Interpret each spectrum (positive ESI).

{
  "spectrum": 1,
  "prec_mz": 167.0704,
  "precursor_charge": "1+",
  "ms2": {"78.0471": [15.2, "C6H6+•"], "79.0550": [21.2, "C6H7+ (C3H4O3 lost)"], "93.0705": [6.2, "C7H9+ (C2H2O3 lost)"], "107.0496": [18.6, "C7H7O+ (C2H4O2 lost)"], "107.0860": 6.3, "123.0443": [30.2, "C7H7O2+ (C2H4O lost)"], "124.0525": [8.2, "C7H8O2+•"], "135.0442": [7.6, "C8H7O2+ (CH4O lost)"], "152.0468": [6.7, "C8H8O3+•"], "167.0704": [100.0, "C9H11O3+ precursor"]}
}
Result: Composition C9H11O3+; not identified further. (p = 1.00). CE 27.5.
Ranked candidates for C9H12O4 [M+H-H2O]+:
- COc1cc(CO)cc(OC)c1O (0.29)
- something else (0.71)

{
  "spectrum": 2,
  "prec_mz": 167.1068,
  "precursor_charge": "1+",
  "ms2": {"69.0707": [21.5, "C5H9+ (C5H6O2 lost)"], "79.0550": [24.2, "C6H7+ (C4H8O2 lost)"], "81.0706": [21.4, "C6H9+ (C4H6O2 lost)"], "91.0549": [15.3, "C7H7+ (C3H8O2 lost)"], "93.0705": [95.2, "C7H9+ (C3H6O2 lost)"], "95.0861": [13.2, "C7H11+ (C3H4O2 lost)"], "105.0703": [17.7, "C8H9+ (C2H6O2 lost)"], "121.1015": [100.0, "C9H13+ (CH2O2 lost)"], "149.0962": [21.5, "C10H13O+ (H2O lost)"], "167.1069": [17.3, "C10H15O2+ precursor"]}
}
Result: Ion C10H15O2+, likely [M+H]+ of C10H14O2; structure open. (p = 0.96). CE 27.5.
Ranked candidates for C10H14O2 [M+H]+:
- Nepetalactone, CC1=COC(=O)C2C(C)CCC12 (0.08)
- 3-propan-2-ylidene-5-prop-1-en-2-yloxolan-2-one, C=C(C)C1CC(=C(C)C)C(=O)O1 (0.08)
- Mintlactone, CC1=C2CCC(C)CC2OC1=O (0.04)
- 2,4-dimethyl-3-(2-methylprop-1-enyl)-2H-furan-5-one, CC(C)=CC1=C(C)C(=O)OC1C (0.04)
- something else (0.76)

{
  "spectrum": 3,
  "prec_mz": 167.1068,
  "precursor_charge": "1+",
  "ms2": {"79.0549": [17.4, "C6H7+ (C4H8O2 lost)"], "81.0706": [18.2, "C6H9+ (C4H6O2 lost)"], "91.0548": [16.6, "C7H7+ (C3H8O2 lost)"], "93.0705": [100.0, "C7H9+ (C3H6O2 lost)"], "95.0861": [15.1, "C7H11+ (C3H4O2 lost)"], "105.0704": [15.6, "C8H9+ (C2H6O2 lost)"], "107.0860": [17.5, "C8H11+ (C2H4O2 lost)"], "111.0809": [25.9, "C7H11O+ (C3H4O lost)"], "121.1015": [84.3, "C9H13+ (CH2O2 lost)"], "167.1067": [9.6, "C10H15O2+ precursor"]}
}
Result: Ion C10H15O2+, likely [M+H]+ of C10H14O2; structure open. (p = 0.95). CE 27.5.
Ranked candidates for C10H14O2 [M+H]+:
- Nepetalactone, CC1=COC(=O)C2C(C)CCC12 (0.08)
- 3-propan-2-ylidene-5-prop-1-en-2-yloxolan-2-one, C=C(C)C1CC(=C(C)C)C(=O)O1 (0.08)
- Mintlactone, CC1=C2CCC(C)CC2OC1=O (0.04)
- 2,4-dimethyl-3-(2-methylprop-1-enyl)-2H-furan-5-one, CC(C)=CC1=C(C)C(=O)OC1C (0.04)
- something else (0.76)

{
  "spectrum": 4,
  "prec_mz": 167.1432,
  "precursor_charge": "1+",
  "ms2": {"55.0551": [80.8, "C4H7+"], "69.0343": [20.5, "C4H5O+ (C7H14 lost)"], "81.0706": [16.5, "C6H9+ (C5H10O lost)"], "83.0498": [100.0, "C5H7O+ (C6H12 lost)"], "83.0862": [28.5, "C6H11+ (C5H8O lost)"], "93.0704": [23.8, "C7H9+ (C4H10O lost)"], "107.0860": [16.2, "C8H11+ (C3H8O lost)"], "111.0808": [27.7, "C7H11O+ (C4H8 lost)"], "121.1014": [26.6, "C9H13+ (C2H6O lost)"], "167.1431": [30.4, "C11H19O+ precursor"]}
}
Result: Ion C11H19O+, likely [M+H]+ of C11H18O; structure open. (p = 0.98). CE 27.5.

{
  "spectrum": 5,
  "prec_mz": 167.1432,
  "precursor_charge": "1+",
  "ms2": {"67.0551": [34.9, "C5H7+"], "71.0500": [36.4, "C4H7O+ (C7H12 lost)"], "79.0549": [26.4, "C6H7+ (C5H12O lost)"], "81.0705": [43.7, "C6H9+ (C5H10O lost)"], "93.0704": [67.2, "C7H9+ (C4H10O lost)"], "95.0861": [100.0, "C7H11+ (C4H8O lost)"], "107.0860": [60.7, "C8H11+ (C3H8O lost)"], "109.1016": [28.7, "C8H13+ (C3H6O lost)"], "121.1015": [37.8, "C9H13+ (C2H6O lost)"], "149.1325": [25.6, "C11H17+ (H2O lost)"]}
}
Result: Ion C11H19O+, likely [M+H]+ of C11H18O; structure open. (p = 0.97). CE 27.5.
Ranked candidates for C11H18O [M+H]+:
- 2-(4-methylcyclohex-3-en-1-yl)but-3-en-2-ol, C=CC(C)(O)C1CC=C(C)CC1 (0.25)
- Nopol, CC1(C)C2CC=C(CCO)C1C2 (0.05)
- something else (0.70)

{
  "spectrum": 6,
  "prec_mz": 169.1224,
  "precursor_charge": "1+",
  "ms2": {"55.0551": [100.0, "C4H7+"], "65.0394": [40.9, "C5H5+"], "71.0500": [33.8, "C4H7O+ (C6H10O lost)"], "79.0550": [18.6, "C6H7+ (C4H10O2 lost)"], "81.0706": [58.4, "C6H9+ (C4H8O2 lost)"], "83.0498": [24.8, "C5H7O+ (C5H10O lost)"], "93.0340": 19.6, "111.0444": [54.7, "C6H7O2+ (C4H10 lost)"], "111.0808": [51.3, "C7H11O+ (C3H6O lost)"], "141.0547": 19.2}
}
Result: Ion C10H17O2+, likely [M+H]+ of C10H16O2; structure open. (p = 0.95). CE 27.5.

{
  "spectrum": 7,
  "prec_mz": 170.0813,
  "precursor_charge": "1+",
  "ms2": {"124.0760": [6.9, "C7H10NO+ (CH2O2 lost)"], "134.0602": [76.4, "C8H8NO+ (2 H2O lost)"], "152.0707": [100.0, "C8H10NO2+ (H2O lost)"], "170.0812": [10.6, "C8H12NO3+ precursor"]}
}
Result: [M+H]+, C8H11NO3, Cc1ncc(CO)c(CO)c1O, pyridoxine [level 2]. Class: Pyridines and derivatives. CE 27.5.

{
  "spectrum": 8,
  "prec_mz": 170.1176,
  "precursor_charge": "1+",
  "ms2": {"86.0971": [100.0, "C5H12N+ (C4H4O2 lost)"], "128.1073": [18.9, "C7H14NO+ (C2H2O lost)"]}
}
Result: Composition C9H16NO2+; not identified further. (p = 0.99). CE 27.5.
Ranked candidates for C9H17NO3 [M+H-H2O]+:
- 3-[acetyl(butyl)amino]propanoic acid, CCCCN(CCC(=O)O)C(C)=O (0.10)
- something else (0.90)

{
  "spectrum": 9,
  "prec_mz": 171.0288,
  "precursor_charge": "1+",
  "ms2": {"79.0185": 9.4, "81.0342": [76.1, "C5H5O+ (C2H2O4 lost)"], "107.0132": 82.7, "109.0288": [100.0, "C6H5O2+ (CH2O3 lost)"], "125.0235": [55.5, "C6H5O3+ (CH2O2 lost)"], "127.0392": [77.9, "C6H7O3+ (CO2 lost)"], "135.0077": 7.8, "153.0183": [81.2, "C7H5O4+ (H2O lost)"], "153.0743": 8.6, "171.0288": [20.5, "C7H7O5+ precursor"]}
}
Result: Level 2: Gallic acid | C7H6O5 | [M+H]+ | O=C(O)c1cc(O)c(O)c(O)c1. (Benzene and substituted derivatives). CE 27.5.

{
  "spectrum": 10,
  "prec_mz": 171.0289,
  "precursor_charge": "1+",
  "ms2": {"53.0395": [6.5, "C4H5+"], "79.0185": 11.1, "81.0342": [75.0, "C5H5O+ (C2H2O4 lost)"], "107.0132": 83.7, "109.0288": [100.0, "C6H5O2+ (CH2O3 lost)"], "125.0236": [58.9, "C6H5O3+ (CH2O2 lost)"], "127.0392": [78.1, "C6H7O3+ (CO2 lost)"], "135.0078": 9.8, "153.0184": [80.4, "C7H5O4+ (H2O lost)"], "171.0291": [20.2, "C7H7O5+ precursor"]}
}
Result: C7H6O5, seen as [M+H]+. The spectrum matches Gallic acid, Oc1cc(C(=O)O)cc(O)c1O (MSI level 2). Compound class: Benzenoids > Benzene and substituted derivatives. CE 27.5.

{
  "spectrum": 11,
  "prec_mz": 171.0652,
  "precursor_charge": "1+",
  "ms2": {"65.0394": [29.6, "C5H5+"], "68.9979": [10.5, "C3HO2+"], "81.0342": [4.7, "C5H5O+ (C3H6O3 lost)"], "83.0498": [11.7, "C5H7O+ (C3H4O3 lost)"], "93.0341": [13.4, "C6H5O+ (C2H6O3 lost)"], "111.0444": [88.7, "C6H7O2+ (C2H4O2 lost)"], "121.0399": 9.5, "139.0390": [100.0, "C7H7O3+ (CH4O lost)"], "171.0654": [5.4, "C8H11O4+ precursor"]}
}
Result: Ion C8H11O4+, likely [M+H]+ of C8H10O4; structure open. (p = 0.92). CE 27.5.

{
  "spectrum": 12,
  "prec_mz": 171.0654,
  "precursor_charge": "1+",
  "ms2": {"65.0395": [31.3, "C5H5+"], "68.9979": [9.2, "C3HO2+"], "81.0343": [7.3, "C5H5O+ (C3H6O3 lost)"], "83.0499": [12.8, "C5H7O+ (C3H4O3 lost)"], "93.0341": [13.4, "C6H5O+ (C2H6O3 lost)"], "109.0288": [4.2, "C6H5O2+ (C2H6O2 lost)"], "111.0445": [93.9, "C6H7O2+ (C2H4O2 lost)"], "121.0400": 10.5, "139.0391": [100.0, "C7H7O3+ (CH4O lost)"], "171.0653": [5.6, "C8H11O4+ precursor"]}
}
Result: Ion C8H11O4+, likely [M+H]+ of C8H10O4; structure open. (p = 0.91). CE 27.5.

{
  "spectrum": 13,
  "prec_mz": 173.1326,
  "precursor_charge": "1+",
  "ms2": {"55.0551": [21.4, "C4H7+"], "83.0497": 19.0, "101.0601": 14.2, "111.0444": 23.0, "119.0858": [18.7, "C9H11+ (C4H6 lost)"], "131.0856": [66.3, "C10H11+ (C3H6 lost)"], "143.0856": [27.7, "C11H11+ (C2H6 lost)"], "145.1012": [38.2, "C11H13+ (C2H4 lost)"], "158.1091": [33.9, "C12H14+•"], "173.1326": [100.0, "C13H17+ precursor"]}
}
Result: Composition C13H17+; not identified further. (p = 1.00). CE 27.5.

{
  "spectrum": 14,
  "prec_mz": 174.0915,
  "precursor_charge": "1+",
  "ms2": {"55.0188": [78.0, "C3H3O+"], "91.0549": [100.0, "C7H7+ (C4H5NO lost)"], "98.9847": 14.3, "120.0447": [27.4, "C7H6NO+ (C4H6 lost)"], "129.0701": [29.1, "C10H9+ (CH3NO lost)"], "132.0447": [21.4, "C8H6NO+ (C3H6 lost)"], "132.0809": [19.1, "C9H10N+ (C2H2O lost)"], "146.0602": [62.8, "C9H8NO+ (C2H4 lost)"], "146.0963": [21.4, "C10H12N+ (CO lost)"], "174.0915": [95.7, "C11H12NO+ precursor"]}
}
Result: Composition C11H12NO+; not identified further. (p = 0.96). CE 27.5.

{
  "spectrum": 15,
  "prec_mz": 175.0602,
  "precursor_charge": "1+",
  "ms2": {"55.0187": [5.5, "C3H3O+"], "85.0291": [100.0, "C4H5O2+ (C3H6O3 lost)"], "97.0289": [4.1, "C5H5O2+ (C2H6O3 lost)"], "98.9847": 4.5, "115.0394": [6.7, "C5H7O3+ (C2H4O2 lost)"], "119.0858": 5.2}
}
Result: Composition C7H11O5+; not identified further. (p = 1.00). CE 27.5.
Ranked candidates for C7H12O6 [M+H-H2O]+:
- CC(=O)OC1C(CO)OC(O)C1O (0.24)
- CC(=O)OC1C(O)OC(CO)C1O (0.20)
- CC(=O)OC1OC(CO)C(O)C1O (0.06)
- something else (0.50)

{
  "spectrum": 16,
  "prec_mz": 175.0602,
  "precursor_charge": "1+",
  "ms2": {"55.0187": [7.8, "C3H3O+"], "69.0343": [6.6, "C4H5O+"], "70.0659": 7.7, "85.0291": [100.0, "C4H5O2+ (C3H6O3 lost)"], "97.0290": [7.0, "C5H5O2+ (C2H6O3 lost)"], "98.9847": 6.7, "105.0704": 5.9, "115.0393": [5.9, "C5H7O3+ (C2H4O2 lost)"], "119.0859": 9.8, "133.1013": 4.6}
}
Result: Composition C7H11O5+; not identified further. (p = 1.00). CE 27.5.
Ranked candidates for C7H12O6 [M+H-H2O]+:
- CC(=O)OC1C(CO)OC(O)C1O (0.24)
- CC(=O)OC1C(O)OC(CO)C1O (0.20)
- CC(=O)OC1OC(CO)C(O)C1O (0.06)
- something else (0.50)

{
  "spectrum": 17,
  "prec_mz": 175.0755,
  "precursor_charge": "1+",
  "ms2": {"91.0549": [12.0, "C7H7+ (C4H4O2 lost)"], "98.9847": 13.8, "105.0704": [21.3, "C8H9+ (C3H2O2 lost)"], "115.0546": [48.7, "C9H7+ (C2H4O2 lost)"], "117.0702": [11.1, "C9H9+ (C2H2O2 lost)"], "119.0858": [17.0, "C9H11+ (C2O2 lost)"], "133.1014": 10.8, "144.0572": [12.3, "C10H8O+•"], "160.0521": [79.2, "C10H8O2+•"], "175.0755": [100.0, "C11H11O2+ precursor"]}
}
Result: Composition C11H11O2+; not identified further. (p = 1.00). CE 27.5.

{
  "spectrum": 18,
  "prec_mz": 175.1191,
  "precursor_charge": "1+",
  "ms2": {"60.0565": 33.6, "70.0660": [100.0, "C4H8N+"], "112.0874": [4.3, "C5H10N3+ (CH5NO2 lost)"], "116.0710": [24.9, "C5H10NO2+ (CH5N3 lost)"], "130.0978": [12.2, "C5H12N3O+ (CH3NO lost)"], "158.0926": [6.1, "C6H12N3O2+ (NH3 lost)"], "175.1192": [16.5, "C6H15N4O2+ precursor"]}
}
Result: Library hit: Arginine; C6H14N4O2; [M+H]+; N=C(N)NCCCC(N)C(=O)O. Compound class: Organic acids and derivatives / Carboxylic acids and derivatives. CE 27.5.

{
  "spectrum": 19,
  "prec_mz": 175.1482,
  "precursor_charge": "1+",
  "ms2": {"69.0707": [18.9, "C5H9+"], "81.0705": [18.7, "C6H9+ (C7H10 lost)"], "91.0548": [26.1, "C7H7+ (C6H12 lost)"], "95.0861": [13.2, "C7H11+ (C6H8 lost)"], "98.9847": 15.5, "105.0703": [47.7, "C8H9+ (C5H10 lost)"], "119.0859": [93.0, "C9H11+ (C4H8 lost)"], "133.1013": [100.0, "C10H13+ (C3H6 lost)"], "147.1169": [19.2, "C11H15+ (C2H4 lost)"], "175.1483": [90.0, "C13H19+ precursor"]}
}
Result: Composition C13H19+; not identified further. (p = 1.00). CE 27.5.
Ranked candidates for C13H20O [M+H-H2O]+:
- 2,5,5-trimethyl-1,3,6,7-tetrahydronaphthalen-2-ol, CC1(O)CC=C2C(=CCCC2(C)C)C1 (0.12)
- CC1=CC2=CC(O)CC(C)(C)C2CC1 (in silico) (0.03)
- something else (0.85)

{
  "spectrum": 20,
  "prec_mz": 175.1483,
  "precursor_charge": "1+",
  "ms2": {"69.0707": [11.8, "C5H9+"], "91.0549": [8.5, "C7H7+ (C6H12 lost)"], "105.0704": [22.0, "C8H9+ (C5H10 lost)"], "119.0859": [58.7, "C9H11+ (C4H8 lost)"], "131.0858": [4.9, "C10H11+ (C3H8 lost)"], "133.1014": [61.7, "C10H13+ (C3H6 lost)"], "145.1013": [13.0, "C11H13+ (C2H6 lost)"], "147.1169": [25.1, "C11H15+ (C2H4 lost)"], "160.1249": [8.4, "C12H16+•"], "175.1483": [100.0, "C13H19+ precursor"]}
}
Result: Composition C13H19+; not identified further. (p = 1.00). CE 27.5.
Ranked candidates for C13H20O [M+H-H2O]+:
- 2,5,5-trimethyl-1,3,6,7-tetrahydronaphthalen-2-ol, CC1(O)CC=C2C(=CCCC2(C)C)C1 (0.12)
- CC1=CC2=CC(O)CC(C)(C)C2CC1 (in silico) (0.03)
- something else (0.85)

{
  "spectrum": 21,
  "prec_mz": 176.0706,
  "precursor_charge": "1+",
  "ms2": {"117.0577": 7.4, "130.0654": [6.1, "C9H8N+ (CH2O2 lost)"], "145.0523": [100.0, "C9H7NO+•"], "146.0556": 4.4, "162.0551": [7.5, "C9H8NO2+ (CH2 lost)"], "176.0706": [48.2, "C10H10NO2+ precursor"]}
}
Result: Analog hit: 2-methyl-1-oxo-1,2-dihydroisoquinoline-4-carboxylic acid | Cn1cc(C(=O)O)c2ccccc2c1=O | [M+H]+ | delta -27.9949 | -CO. That gives C10H9NO2 ([M+H]+). The scaffold is a hypothesis. CE 27.5.

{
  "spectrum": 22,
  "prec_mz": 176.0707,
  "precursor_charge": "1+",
  "ms2": {"120.0811": [13.7, "C8H10N+ (C2O2 lost)"], "130.0653": [100.0, "C9H8N+ (CH2O2 lost)"], "131.0687": 4.9, "132.0445": [18.2, "C8H6NO+ (C2H4O lost)"], "148.0757": [17.4, "C9H10NO+ (CO lost)"], "158.0602": [21.6, "C10H8NO+ (H2O lost)"], "176.0707": [5.6, "C10H10NO2+ precursor"]}
}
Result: Ion C10H10NO2+, likely [M+H]+ of C10H9NO2; structure open. (p = 0.92). CE 27.5.

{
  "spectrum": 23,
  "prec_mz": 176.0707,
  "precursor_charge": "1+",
  "ms2": {"120.0811": [13.6, "C8H10N+ (C2O2 lost)"], "130.0653": [100.0, "C9H8N+ (CH2O2 lost)"], "131.0688": 4.1, "132.0446": [19.5, "C8H6NO+ (C2H4O lost)"], "148.0758": [18.1, "C9H10NO+ (CO lost)"], "158.0602": [24.4, "C10H8NO+ (H2O lost)"], "176.0706": [5.7, "C10H10NO2+ precursor"]}
}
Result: Ion C10H10NO2+, likely [M+H]+ of C10H9NO2; structure open. (p = 0.92). CE 27.5.

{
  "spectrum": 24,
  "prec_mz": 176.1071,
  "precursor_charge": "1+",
  "ms2": {"79.0550": [5.9, "C6H7+ (C5H7NO lost)"], "89.0392": [4.9, "C7H5+ (C4H9NO lost)"], "91.0548": [9.9, "C7H7+ (C4H7NO lost)"], "103.0548": [4.5, "C8H7+ (C3H7NO lost)"], "105.0704": [100.0, "C8H9+ (C3H5NO lost)"], "117.0339": [8.5, "C8H5O+ (C3H9N lost)"], "145.0286": 10.8, "176.1071": [14.5, "C11H14NO+ precursor"]}
}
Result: Composition C11H14NO+; not identified further. (p = 1.00). CE 27.5.

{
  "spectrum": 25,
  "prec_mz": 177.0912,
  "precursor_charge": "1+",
  "ms2": {"91.0549": [5.2, "C7H7+ (C4H6O2 lost)"], "115.0546": [4.5, "C9H7+ (C2H6O2 lost)"], "116.0625": [3.8, "C9H8+•"], "117.0339": [5.2, "C8H5O+ (C3H8O lost)"], "117.0702": [12.5, "C9H9+ (C2H4O2 lost)"], "133.0648": [3.5, "C9H9O+ (C2H4O lost)"], "134.0728": [4.8, "C9H10O+•"], "145.0285": 5.4, "162.0677": [14.5, "C10H10O2+•"], "177.0912": [100.0, "C11H13O2+ precursor"]}
}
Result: Composition C11H13O2+; not identified further. (p = 1.00). CE 27.5.

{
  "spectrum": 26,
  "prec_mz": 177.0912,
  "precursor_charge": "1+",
  "ms2": {"91.0549": [5.2, "C7H7+ (C4H6O2 lost)"], "115.0546": [4.5, "C9H7+ (C2H6O2 lost)"], "116.0625": [3.8, "C9H8+•"], "117.0339": [5.2, "C8H5O+ (C3H8O lost)"], "117.0702": [12.5, "C9H9+ (C2H4O2 lost)"], "133.0648": [3.5, "C9H9O+ (C2H4O lost)"], "134.0728": [4.8, "C9H10O+•"], "145.0285": 5.4, "162.0677": [14.5, "C10H10O2+•"], "177.0912": [100.0, "C11H13O2+ precursor"]}
}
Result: Composition C11H13O2+; not identified further. (p = 1.00). CE 27.5.

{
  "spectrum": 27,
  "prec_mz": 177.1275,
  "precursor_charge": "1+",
  "ms2": {"79.0550": [28.5, "C6H7+ (C6H10O lost)"], "81.0706": [32.7, "C6H9+ (C6H8O lost)"], "91.0549": [31.4, "C7H7+ (C5H10O lost)"], "93.0705": [47.7, "C7H9+ (C5H8O lost)"], "105.0704": [24.2, "C8H9+ (C4H8O lost)"], "117.0702": [27.5, "C9H9+ (C3H8O lost)"], "131.0857": [25.0, "C10H11+ (C2H6O lost)"], "133.1014": [29.1, "C10H13+ (C2H4O lost)"], "159.1170": [39.7, "C12H15+ (H2O lost)"], "177.1275": [100.0, "C12H17O+ precursor"]}
}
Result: Composition C12H17O+; not identified further. (p = 1.00). CE 27.5.

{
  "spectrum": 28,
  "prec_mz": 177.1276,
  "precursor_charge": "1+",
  "ms2": {"79.0549": [62.2, "C6H7+ (C6H10O lost)"], "81.0706": [43.1, "C6H9+ (C6H8O lost)"], "91.0549": [56.4, "C7H7+ (C5H10O lost)"], "93.0705": [100.0, "C7H9+ (C5H8O lost)"], "105.0703": [50.8, "C8H9+ (C4H8O lost)"], "107.0860": [66.0, "C8H11+ (C4H6O lost)"], "131.0858": [43.8, "C10H11+ (C2H6O lost)"], "145.0286": 46.0, "159.1170": [45.6, "C12H15+ (H2O lost)"], "177.1275": [86.6, "C12H17O+ precursor"]}
}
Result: Composition C12H17O+; not identified further. (p = 1.00). CE 27.5.

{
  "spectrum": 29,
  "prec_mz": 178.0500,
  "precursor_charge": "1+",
  "ms2": {"80.0502": [26.9, "C5H6N+ (C4H2O3 lost)"], "104.0500": [53.8, "C7H6N+ (C2H2O3 lost)"], "105.0703": 7.2, "108.0448": [57.9, "C6H6NO+ (C3H2O2 lost)"], "118.0371": 9.6, "132.0446": [62.8, "C8H6NO+ (CH2O2 lost)"], "136.0394": [86.3, "C7H6NO2+ (C2H2O lost)"], "146.0318": 13.5, "160.0394": [64.0, "C9H6NO2+ (H2O lost)"], "178.0497": [100.0, "C9H8NO3+ precursor"]}
}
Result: Ion C9H8NO3+, likely [M+H]+ of C9H7NO3; structure open. (p = 0.92). CE 27.5.
Ranked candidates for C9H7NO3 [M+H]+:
- 4,6-dihydroxy-1H-quinolin-2-one, O=c1cc(O)c2cc(O)ccc2[nH]1 (0.07)
- 4,8-dihydroxy-1H-quinolin-2-one, O=c1cc(O)c2cccc(O)c2[nH]1 (0.04)
- ABOA, CC(=O)c1cccc2oc(=O)[nH]c12 (0.03)
- something else (0.86)

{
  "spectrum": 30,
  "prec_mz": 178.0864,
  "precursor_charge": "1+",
  "ms2": {"115.0546": [6.5, "C9H7+ (CH5NO2 lost)"], "118.0656": 9.0, "132.0446": [24.4, "C8H6NO+ (C2H6O lost)"], "132.0809": [42.0, "C9H10N+ (CH2O2 lost)"], "142.0653": [12.2, "C10H8N+ (2 H2O lost)"], "146.0366": 4.9, "160.0758": [100.0, "C10H10NO+ (H2O lost)"], "161.0795": 4.1, "178.0861": [7.2, "C10H12NO2+ precursor"]}
}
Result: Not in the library, but it fragments like N-Methylanthranilic Acid (CNc1ccccc1C(=O)O) offset by +26.0157 = +C2H2. That gives C10H11NO2 ([M+H]+). Treat the relationship as a lead only. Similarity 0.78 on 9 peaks. CE 27.5.

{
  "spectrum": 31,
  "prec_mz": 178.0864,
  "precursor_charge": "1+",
  "ms2": {"115.0546": [7.0, "C9H7+ (CH5NO2 lost)"], "118.0655": 10.1, "132.0446": [26.3, "C8H6NO+ (C2H6O lost)"], "132.0809": [43.6, "C9H10N+ (CH2O2 lost)"], "142.0652": [13.9, "C10H8N+ (2 H2O lost)"], "160.0758": [100.0, "C10H10NO+ (H2O lost)"], "161.0793": 5.0, "178.0862": [6.9, "C10H12NO2+ precursor"]}
}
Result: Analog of N-Methylanthranilic Acid (CNc1ccccc1C(=O)O); mass difference +26.0157, +C2H2. That gives C10H11NO2 ([M+H]+). Treat the relationship as a lead only. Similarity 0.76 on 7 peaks. CE 27.5.

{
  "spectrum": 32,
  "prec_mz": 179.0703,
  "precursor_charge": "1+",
  "ms2": {"53.0395": [4.9, "C4H5+"], "57.0344": [16.7, "C3H5O+"], "79.0549": [22.7, "C6H7+"], "95.0496": [6.0, "C6H7O+ (C4H4O2 lost)"], "105.0339": [100.0, "C7H5O+ (C3H6O2 lost)"], "123.0443": [17.4, "C7H7O2+ (C3H4O lost)"], "151.0392": [6.1, "C8H7O3+ (C2H4 lost)"], "179.0704": [11.8, "C10H11O3+ precursor"]}
}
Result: Composition C10H11O3+; not identified further. Likely class: Benzene and substituted derivatives. (p = 1.00). CE 27.5.
Ranked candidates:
- oxiran-2-ylmethyl benzoate, O=C(OCC1CO1)c1ccccc1 as [M+H]+ (0.08)
- 2,3-dihydroxypropyl benzoate, O=C(OCC(O)CO)c1ccccc1 as [M+H-H2O]+ (0.05)
- O=C(OCC=CO)c1ccccc1 as [M+H]+ (in silico) (0.03)
- something else (0.84)

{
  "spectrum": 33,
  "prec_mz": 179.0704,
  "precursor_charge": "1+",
  "ms2": {"79.0549": [4.7, "C6H7+"], "94.0419": 15.5, "103.0547": [4.5, "C8H7+ (C2H4O3 lost)"], "105.0704": [6.4, "C8H9+ (C2H2O3 lost)"], "109.0652": [57.1, "C7H9O+ (C3H2O2 lost)"], "133.0650": [34.0, "C9H9O+ (CH2O2 lost)"], "137.0598": [100.0, "C8H9O2+ (C2H2O lost)"], "161.0598": [7.4, "C10H9O2+ (H2O lost)"]}
}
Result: Level 3: related to the [M+H-H2O]+ ion of Tropic acid, O=C(O)C(CO)c1ccccc1, with +CH2O (+30.0106 Da). Ion formula C10H11O3+. The scaffold is a hypothesis. CE 27.5.

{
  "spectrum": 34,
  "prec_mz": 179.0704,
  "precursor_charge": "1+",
  "ms2": {"79.0549": [5.4, "C6H7+"], "94.0419": 17.3, "103.0547": [4.4, "C8H7+ (C2H4O3 lost)"], "105.0703": [6.7, "C8H9+ (C2H2O3 lost)"], "109.0652": [61.2, "C7H9O+ (C3H2O2 lost)"], "133.0649": [34.6, "C9H9O+ (CH2O2 lost)"], "137.0598": [100.0, "C8H9O2+ (C2H2O lost)"], "161.0599": [7.5, "C10H9O2+ (H2O lost)"]}
}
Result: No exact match. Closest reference: Tropic acid, O=C(O)C(CO)c1ccccc1 ([M+H-H2O]+ 149.0597), shifted by +30.0106 (+CH2O). That gives C10H11O3+. Treat the relationship as a lead only. CE 27.5.

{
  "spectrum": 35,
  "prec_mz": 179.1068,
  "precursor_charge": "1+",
  "ms2": {"91.0548": [75.9, "C7H7+ (C4H8O2 lost)"], "93.0705": [82.1, "C7H9+ (C4H6O2 lost)"], "105.0703": [100.0, "C8H9+ (C3H6O2 lost)"], "107.0860": [43.1, "C8H11+ (C3H4O2 lost)"], "109.0652": [27.9, "C7H9O+ (C4H6O lost)"], "119.0859": [30.5, "C9H11+ (C2H4O2 lost)"], "121.0651": [54.5, "C8H9O+ (C3H6O lost)"], "133.1013": [80.8, "C10H13+ (CH2O2 lost)"], "161.0961": [46.7, "C11H13O+ (H2O lost)"], "179.1067": [62.2, "C11H15O2+ precursor"]}
}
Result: Ion C11H15O2+, likely [M+H]+ of C11H14O2; structure open. (p = 0.75). CE 27.5.
Ranked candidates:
- Loliolide, CC1(C)CC(O)CC2(C)OC(=O)C=C12 as [M+H-H2O]+ (0.19)
- 4a,7-dimethyl-6,8a-dihydro-5H-chromen-2-one, CC1=CC2OC(=O)C=CC2(C)CC1 as [M+H]+ (0.04)
- something else (0.77)

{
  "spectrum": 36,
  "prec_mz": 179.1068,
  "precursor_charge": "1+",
  "ms2": {"81.0706": [34.3, "C6H9+ (C5H6O2 lost)"], "91.0549": [36.2, "C7H7+ (C4H8O2 lost)"], "93.0705": [29.8, "C7H9+ (C4H6O2 lost)"], "95.0498": [28.4, "C6H7O+ (C5H8O lost)"], "105.0704": [55.4, "C8H9+ (C3H6O2 lost)"], "107.0860": [29.9, "C8H11+ (C3H4O2 lost)"], "109.0652": [57.2, "C7H9O+ (C4H6O lost)"], "133.1014": [68.0, "C10H13+ (CH2O2 lost)"], "151.1119": [30.4, "C10H15O+ (CO lost)"], "179.1068": [100.0, "C11H15O2+ precursor"]}
}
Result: Composition C11H15O2+; not identified further. (p = 1.00). CE 27.5.

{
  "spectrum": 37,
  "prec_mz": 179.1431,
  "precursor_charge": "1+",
  "ms2": {"67.0551": [100.0, "C5H7+"], "79.0549": [64.8, "C6H7+"], "81.0706": [92.7, "C6H9+ (C6H10O lost)"], "83.0499": [39.7, "C5H7O+ (C7H12 lost)"], "91.0549": [47.9, "C7H7+ (C5H12O lost)"], "93.0704": [42.6, "C7H9+ (C5H10O lost)"], "95.0861": [65.9, "C7H11+ (C5H8O lost)"], "97.0653": [33.5, "C6H9O+ (C6H10 lost)"], "119.0858": [32.9, "C9H11+ (C3H8O lost)"], "179.1430": [56.0, "C12H19O+ precursor"]}
}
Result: Composition C12H19O+; not identified further. (p = 1.00). CE 27.5.

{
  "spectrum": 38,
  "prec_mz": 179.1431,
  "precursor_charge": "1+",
  "ms2": {"55.0551": [34.5, "C4H7+"], "67.0551": [100.0, "C5H7+"], "79.0549": [72.3, "C6H7+"], "81.0706": [98.4, "C6H9+ (C6H10O lost)"], "83.0499": [41.3, "C5H7O+ (C7H12 lost)"], "91.0548": [51.9, "C7H7+ (C5H12O lost)"], "93.0705": [41.9, "C7H9+ (C5H10O lost)"], "95.0861": [74.8, "C7H11+ (C5H8O lost)"], "97.0654": [36.3, "C6H9O+ (C6H10 lost)"], "179.1430": [70.6, "C12H19O+ precursor"]}
}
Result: Composition C12H19O+; not identified further. (p = 1.00). CE 27.5.

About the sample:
Organism listed for the study: Persicaria chinensis
MS platform: Q Exactive
Project: Reference metabolome of Persicaria chinensis, several tissues, redundant spectra removed
